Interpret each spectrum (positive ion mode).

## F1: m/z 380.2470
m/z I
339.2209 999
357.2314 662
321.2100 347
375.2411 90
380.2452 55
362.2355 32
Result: Unknown. It comes off at 6.9 min.

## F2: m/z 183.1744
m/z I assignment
95.0861 999 C7H11+ (loss of C5H12O)
109.1016 726 C8H13+ (loss of C4H10O)
83.0862 581 C6H11+
81.0705 479 C6H9+
69.0706 456 C5H9+
67.0550 195 C5H7+
55.0551 183 C4H7+
165.1639 178 C12H21+ (loss of H2O)
71.0499 142 C4H7O+
123.1171 123 C9H15+ (loss of C3H8O)
118.9676 117
97.1017 111 C7H13+ (loss of C5H10O)
71.0863 108 C5H11+
99.0809 102 C6H11O+ (loss of C6H12)
57.0707 99 C4H9+
183.1741 95 precursor
113.9641 90
85.0654 68 C5H9O+ (loss of C7H14)
131.9745 66
101.0966 54 C6H13O+ (loss of C6H10)
113.0967 43 C7H13O+ (loss of C5H10)
57.0343 32
Result: C12H23O+; most likely C12H22O as [M+H]+. No structure assigned. It comes off at 5.1 min.

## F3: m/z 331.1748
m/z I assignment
69.0342 999 C4H5O+
125.0963 870 C8H13O+
203.1279 574 C10H19O4+
97.1017 494 C7H13+
111.0445 354 C6H7O2+
129.0548 320 C6H9O3+
83.0497 240 C5H7O+
189.1125 213 C9H17O4+
135.0805 197 C9H11O+
83.0862 181 C6H11+
107.0858 158 C8H11+
299.1494 149 C15H23O6+ (loss of CH4O)
153.0910 138 C9H13O2+
67.0549 136 C5H7+
85.0289 127 C4H5O2+
55.0550 102 C4H7+
81.0705 98 C6H9+
157.1224 81 C9H17O2+
171.1018 58 C9H15O3+
111.0808 46 C7H11O+
61.0292 44 C2H5O2+
71.0499 44 C4H7O+
Result: C16H27O7+; most likely C16H26O7 as [M+H]+. No structure assigned. It comes off at 4.4 min.
Candidates for C16H26O7 [M+H]+, with the chance of each: COC(=O)CCCCCCCC(=O)OC1COC2C(O)COC12 (in silico), p=19%; something else, p=81%

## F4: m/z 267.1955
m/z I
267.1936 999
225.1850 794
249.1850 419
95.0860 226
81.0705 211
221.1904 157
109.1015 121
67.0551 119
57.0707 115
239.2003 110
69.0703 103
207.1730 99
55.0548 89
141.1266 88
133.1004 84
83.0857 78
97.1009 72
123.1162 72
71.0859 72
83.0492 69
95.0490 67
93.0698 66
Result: No annotation. It comes off at 5.8 min.

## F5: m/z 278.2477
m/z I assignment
81.0705 999 C6H9+
261.2214 982 C18H29O+ (loss of NH3)
278.2479 859 precursor
95.0861 769 C7H11+
109.1016 692 C8H13+
67.0550 684 C5H7+
243.2106 593 C18H27+ (loss of H2O + NH3)
123.1168 459 C9H15+
149.1323 408 C11H17+
121.1013 376 C9H13+
255.1273 371
93.0704 307 C7H9+
135.1169 280 C10H15+
163.1484 260 C12H19+
137.1326 260 C10H17+
107.0859 237 C8H11+
147.1169 221 C11H15+
159.1172 205
173.1328 202
133.1013 198 C10H13+
187.1483 165
177.1641 160 C13H21+
Result: The ion is C18H32NO+. It comes off at 6.9 min.

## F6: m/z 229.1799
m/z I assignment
95.0861 999 C7H11+
109.1016 582 C8H13+
83.0861 480 C6H11+
229.1798 437 precursor
81.0705 275 C6H9+
69.0706 250 C5H9+
165.1638 241 C12H21+ (loss of CH2O2 + H2O)
67.0550 202 C5H7+
135.1171 192 C10H15+ (loss of C3H10O3)
97.1018 152 C7H13+
175.1483 152 C13H19+ (loss of 3 H2O)
133.1018 128 C10H13+ (loss of C3H12O3)
93.0702 120 C7H9+
111.0811 88 C7H11O+
123.1174 86 C9H15+
197.1018 85
159.1171 81 C12H15+ (loss of CH10O3)
107.0856 77 C8H11+
147.1173 76 C11H15+ (loss of C2H10O3)
163.0328 70
85.0649 65 C5H9O+
86.0210 64
Result: C13H25O3+; most likely C13H24O3 as [M+H]+. No structure assigned. It comes off at 5.1 min.
Candidates for C13H24O3 [M+H]+, with the chance of each: 12-keto tridecanoic acid, CC(=O)CCCCCCCCCCC(=O)O, p=15%; something else, p=85%

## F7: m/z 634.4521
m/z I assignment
89.0603 999 C4H9O2+
133.0862 612 C6H13O3+
71.0862 322 C5H11+
291.2321 302 C19H31O2+
85.1018 234 C6H13+
247.2056 203 C17H27O+
87.0446 190 C4H7O2+
177.1123 179 C8H17O4+
121.0652 152 C8H9O+
57.0707 141 C4H9+
165.0912 121 C10H13O2+
147.0805 80 C10H11O+
131.0704 65 C6H11O3+
149.0968 55 C10H13O+
209.1175 53 C12H17O3+
191.1074 44 C12H15O2+
335.2579 42
163.1119 40 C11H15O+
273.2225 36 C19H29O+
135.0813 35 C9H11O+
Result: C33H60O10, seen as [M+NH4]+. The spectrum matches Nonoxynol-9, CCCCCCCCCc1ccc(OCCOCCOCCOCCOCCOCCOCCOCCOCCO)cc1 (MSI level 2). It comes off at 6.9 min.

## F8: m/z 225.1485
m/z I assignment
225.1486 999 precursor
207.1381 978 C13H19O2+ (loss of H2O)
Result: C13H21O3+; most likely C13H20O3 as [M+H]+. No structure assigned. It comes off at 5.9 min.

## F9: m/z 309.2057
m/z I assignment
221.1173 999 C13H17O3+ (loss of C5H12O)
115.0393 880 C5H7O3+
85.0290 788 C4H5O2+
253.1433 308 C14H21O4+ (loss of C4H8)
175.1120 253 C12H15O+
95.0861 228 C7H11+
81.0706 164 C6H9+
309.2056 161 precursor
281.2469 160
193.1226 159 C12H17O2+
165.0544 150 C9H9O3+
57.0707 143 C4H9+
109.1014 137 C8H13+
87.0445 128 C4H7O2+
291.2319 105
133.1012 100 C10H13+
203.1068 90
83.0862 90 C6H11+
161.0963 86 C11H13O+
57.0344 71 C3H5O+
67.0550 71 C5H7+
121.1014 71 C9H13+
Result: The ion is C18H29O4+. It comes off at 6.3 min.

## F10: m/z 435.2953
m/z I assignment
155.0703 999 C8H11O3+
89.0603 955 C4H9O2+
163.1328 552 C8H19O3+
145.1223 428 C8H17O2+
107.0707 229 C4H11O3+
57.0707 190 C4H9+
217.1072 187 C10H17O5+
101.0965 177 C6H13O+
111.0444 173 C6H7O2+
173.0808 157 C8H13O4+
157.0860 156 C8H13O3+
317.1954 133
261.1332 85
55.0551 84 C4H7+
255.1589 59
83.0861 45 C6H11+
129.0547 41 C6H9O3+
73.0656 41 C4H9O+
83.0497 32 C5H7O+
113.0599 31 C6H9O2+
Result: Level 2: Bis[2-(2-butoxyethoxy)ethyl] hexandioate | C22H42O8 | [M+H]+ | CCCCOCCOCCOC(=O)CCCCC(=O)OCCOCCOCCCC. It comes off at 6.4 min.

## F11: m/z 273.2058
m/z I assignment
273.2069 999 precursor
191.1793 793 C14H23+ (loss of CH6O4)
95.0860 751 C7H11+
109.1016 709 C8H13+
121.1016 607 C9H13+
81.0705 574 C6H9+
135.1170 561 C10H15+
209.1900 485 C14H25O+ (loss of CH2O2 + H2O)
83.0861 477 C6H11+
69.0706 476 C5H9+
67.0549 367 C5H7+
97.1015 360 C7H13+
107.0860 345 C8H11+
149.1326 331 C11H17+
57.0707 305 C4H9+
201.1641 301 C15H21+ (loss of H8O4)
93.0705 296 C7H9+
139.1120 278 C9H15O+
125.0964 267 C8H13O+
153.1274 261 C10H17O+
71.0863 248 C5H11+
97.0653 244 C6H9O+
Result: C15H29O4+; most likely C15H28O4 as [M+H]+. No structure assigned. Likely class: Fatty Acyls. It comes off at 5.6 min.
Candidates for C15H28O4 [M+H]+, with the chance of each: Pentadecanedioic acid, O=C(O)CCCCCCCCCCCCCC(=O)O, p=46%; something else, p=54%

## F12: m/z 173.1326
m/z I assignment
173.1327 999 precursor
131.0857 624 C10H11+ (loss of C3H6)
150.0143 411
122.0195 238
149.9406 174
145.1014 147 C11H13+ (loss of C2H4)
117.0701 95 C9H9+ (loss of C4H8)
91.0548 74 C7H7+ (loss of C6H10)
105.0703 60 C8H9+ (loss of C5H8)
90.9039 59
99.0039 52
131.9297 43
132.0039 40
119.0857 29 C9H11+ (loss of C4H6)
93.0703 28 C7H9+ (loss of C6H8)
81.0704 28 C6H9+ (loss of C7H8)
79.0548 27 C6H7+ (loss of C7H10)
167.9510 27
67.0549 25
Result: The ion is C13H17+. It comes off at 4.9 min.
Candidates for C13H18O [M+H-H2O]+, with the chance of each: 1,4,4-trimethyl-2,3-dihydronaphthalen-1-ol, CC1(C)CCC(C)(O)c2ccccc21, p=9%; 2-(5,6,7,8-tetrahydronaphthalen-2-yl)propan-2-ol, CC(C)(O)c1ccc2c(c1)CCCC2, p=4%; 2-(5,6,7,8-tetrahydronaphthalen-1-yl)propan-2-ol, CC(C)(O)c1cccc2c1CCCC2, p=3%; something else, p=84%

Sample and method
Source: Homo sapiens
Instrument: Q Exactive
Clinical group: Alzheimer's disease or chronic illness
Material: cerebrospinal fluid
Method: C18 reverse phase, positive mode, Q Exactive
Extract: methanol-water (4:1)
Study: Metabolomic analysis of Alzheimers Disease
